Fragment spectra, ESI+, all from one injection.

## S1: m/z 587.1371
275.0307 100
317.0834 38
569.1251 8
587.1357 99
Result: lucidin 3-O-beta-primveroside, O=C1c2ccccc2C(=O)c2c1cc(OC1OC(COC3OCC(O)C(O)C3O)C(O)C(O)C1O)c(CO)c2O or a close isomer (C26H28O14, [M+Na]+). Likely class: Anthracenes. Retention 4.9 min.
Annotated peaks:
  587.1357 C26H28NaO14+ precursor
  569.1251 C26H26NaO13+ (H2O lost)
  317.0834 C11H18NaO9+
  275.0307 C15H8NaO4+

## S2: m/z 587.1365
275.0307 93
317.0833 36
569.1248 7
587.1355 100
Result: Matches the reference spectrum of lucidin 3-O-beta-primveroside. Formula C26H28O14, ion [M+Na]+, structure O=C1c2ccccc2C(=O)c2c1cc(OC1OC(COC3OCC(O)C(O)C3O)C(O)C(O)C1O)c(CO)c2O. Regioisomers cannot be ruled out by MS2. Class: Anthracenes. Retention 4.9 min.
Annotated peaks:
  587.1355 C26H28NaO14+ precursor
  569.1248 C26H26NaO13+ (H2O lost)
  317.0833 C11H18NaO9+
  275.0307 C15H8NaO4+

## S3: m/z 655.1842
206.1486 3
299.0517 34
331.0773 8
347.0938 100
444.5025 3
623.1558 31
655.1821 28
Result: Ion C27H36NaO17+, likely [M+Na]+ of C27H36O17; structure open. Retention 4.9 min.
Annotated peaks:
  655.1821 C27H36NaO17+ precursor
  623.1558 C26H32NaO16+ (CH4O lost)
  347.0938 C12H20NaO10+
  331.0773 C15H16NaO7+
  299.0517 C14H12NaO6+

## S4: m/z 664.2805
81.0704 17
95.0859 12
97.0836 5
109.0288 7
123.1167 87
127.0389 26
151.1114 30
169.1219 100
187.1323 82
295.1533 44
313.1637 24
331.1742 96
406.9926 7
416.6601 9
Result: Best formula C29H42O16 as [M+NH4]+; not identified further. Retention 4.9 min.
Annotated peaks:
  331.1742 C16H27O7+
  313.1637 C16H25O6+
  295.1533 C16H23O5+
  187.1323 C10H19O3+
  169.1219 C10H17O2+
  151.1114 C10H15O+
  127.0389 C6H7O3+
  123.1167 C9H15+
  109.0288 C6H5O2+
  95.0859 C7H11+
  81.0704 C6H9+

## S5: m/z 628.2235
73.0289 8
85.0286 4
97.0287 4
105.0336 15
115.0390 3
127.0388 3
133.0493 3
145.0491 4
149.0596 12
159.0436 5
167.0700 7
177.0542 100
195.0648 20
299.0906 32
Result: Ion C28H38NO15+, likely [M+NH4]+ of C28H34O15; structure open. Retention 4.9 min.
Annotated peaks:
  299.0906 C17H15O5+
  195.0648 C10H11O4+
  177.0542 C10H9O3+
  167.0700 C9H11O3+
  159.0436 C10H7O2+
  149.0596 C9H9O2+
  145.0491 C6H9O4+
  105.0336 C7H5O+
  97.0287 C5H5O2+
  85.0286 C4H5O2+
  73.0289 C3H5O2+

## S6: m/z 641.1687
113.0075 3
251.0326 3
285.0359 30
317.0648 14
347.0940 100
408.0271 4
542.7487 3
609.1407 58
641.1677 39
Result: Ion C26H34NaO17+, likely [M+Na]+ of C26H34O17; structure open. Retention 5.0 min.
Annotated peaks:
  641.1677 C26H34NaO17+ precursor
  609.1407 C25H30NaO16+ (CH4O lost)
  347.0940 C12H20NaO10+
  317.0648 C16H13O7+
  285.0359 C13H10NaO6+

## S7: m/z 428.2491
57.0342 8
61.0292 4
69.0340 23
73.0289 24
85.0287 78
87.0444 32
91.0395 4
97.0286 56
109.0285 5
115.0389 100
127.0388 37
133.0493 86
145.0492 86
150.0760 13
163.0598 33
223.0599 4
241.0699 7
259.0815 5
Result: Ion C18H38NO10+, likely [M+NH4]+ of C18H34O10; structure open. Likely class: Fatty Acyls. Retention 4.9 min.
Annotated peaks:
  223.0599 C11H11O5+
  163.0598 C6H11O5+
  150.0760 C5H12NO4+
  145.0492 C6H9O4+
  133.0493 C5H9O4+
  127.0388 C6H7O3+
  115.0389 C5H7O3+
  109.0285 C6H5O2+
  97.0286 C5H5O2+
  91.0395 C3H7O3+
  87.0444 C4H7O2+
  85.0287 C4H5O2+
  73.0289 C3H5O2+
  69.0340 C4H5O+
  57.0342 C3H5O+

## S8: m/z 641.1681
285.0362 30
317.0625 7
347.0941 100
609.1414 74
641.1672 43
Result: Ion C26H34NaO17+, likely [M+Na]+ of C26H34O17; structure open. Retention 4.9 min.
Annotated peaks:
  641.1672 C26H34NaO17+ precursor
  609.1414 C25H30NaO16+ (CH4O lost)
  347.0941 C12H20NaO10+
  317.0625 C14H14NaO7+
  285.0362 C13H10NaO6+

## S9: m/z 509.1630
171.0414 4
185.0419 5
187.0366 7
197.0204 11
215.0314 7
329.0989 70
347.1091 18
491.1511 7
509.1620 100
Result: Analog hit: Asperulosidic acid | CC(=O)OCC1=CC(O)C2C(C(=O)O)=COC(OC3OC(CO)C(O)C(O)C3O)C12 | [M+Na]+ | delta +54.0470 | +C4H6. Formula C22H30O12, [M+Na]+. Treat the relationship as a lead only. Retention 4.9 min.
Annotated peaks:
  509.1620 C22H30NaO12+ precursor
  491.1511 C22H28NaO11+ (H2O lost)
  347.1091 C16H20NaO7+
  329.0989 C16H18NaO6+
  215.0314 C10H8NaO4+
  197.0204 C10H6NaO3+
  187.0366 C9H8NaO3+
  185.0419 C6H10NaO5+
  171.0414 C9H8NaO2+

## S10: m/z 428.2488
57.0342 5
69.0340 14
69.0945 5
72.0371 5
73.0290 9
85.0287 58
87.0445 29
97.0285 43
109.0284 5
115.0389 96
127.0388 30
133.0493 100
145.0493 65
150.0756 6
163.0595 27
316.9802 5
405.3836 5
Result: Ion C18H38NO10+, likely [M+NH4]+ of C18H34O10; structure open. Likely class: Fatty Acyls. Retention 4.9 min.
Annotated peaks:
  163.0595 C6H11O5+
  150.0756 C5H12NO4+
  145.0493 C6H9O4+
  133.0493 C5H9O4+
  127.0388 C6H7O3+
  115.0389 C5H7O3+
  109.0284 C6H5O2+
  97.0285 C5H5O2+
  87.0445 C4H7O2+
  85.0287 C4H5O2+
  73.0290 C3H5O2+
  69.0340 C4H5O+
  57.0342 C3H5O+

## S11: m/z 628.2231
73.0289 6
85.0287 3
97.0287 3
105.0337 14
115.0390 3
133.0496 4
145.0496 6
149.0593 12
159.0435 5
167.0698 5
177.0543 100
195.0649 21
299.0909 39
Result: Ion C28H38NO15+, likely [M+NH4]+ of C28H34O15; structure open. Retention 4.9 min.
Annotated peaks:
  299.0909 C17H15O5+
  195.0649 C10H11O4+
  177.0543 C10H9O3+
  167.0698 C9H11O3+
  159.0435 C10H7O2+
  149.0593 C9H9O2+
  145.0496 C6H9O4+
  133.0496 C5H9O4+
  105.0337 C7H5O+
  73.0289 C3H5O2+

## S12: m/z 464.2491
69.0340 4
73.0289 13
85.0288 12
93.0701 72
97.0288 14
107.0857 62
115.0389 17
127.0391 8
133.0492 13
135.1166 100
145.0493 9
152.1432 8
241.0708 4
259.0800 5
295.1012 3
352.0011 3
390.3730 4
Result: Formula C21H34O10, ion [M+NH4]+. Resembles [(1S,5R)-6,6-Dimethylbicyclo[3.1.1]hept-2-en-2-yl]methyl 6-O-alpha-L-arabinopyranosyl-beta-D-glucopyranoside (CC1(C)C2CC=C(COC3OC(COC4OCC(O)C(O)C4O)C(O)C(O)C3O)C1C2) but not peak for peak; possibly an isomer. Could also be CC1(C)C2CC=C(COC3OC(COC4OCC(O)(CO)C4O)C(O)C(O)C3O)C1C2. Retention 5.0 min.
Annotated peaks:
  295.1012 C11H19O9+
  259.0800 C11H15O7+
  241.0708 C11H13O6+
  145.0493 C6H9O4+
  135.1166 C10H15+
  133.0492 C5H9O4+
  127.0391 C6H7O3+
  115.0389 C5H7O3+
  107.0857 C8H11+
  97.0288 C5H5O2+
  93.0701 C7H9+
  85.0288 C4H5O2+
  73.0289 C3H5O2+
  69.0340 C4H5O+

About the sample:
Organism: Pentas
Instrument: Orbitrap Fusion
Sample: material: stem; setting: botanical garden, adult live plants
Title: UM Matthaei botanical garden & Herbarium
Keywords: Plant peptides
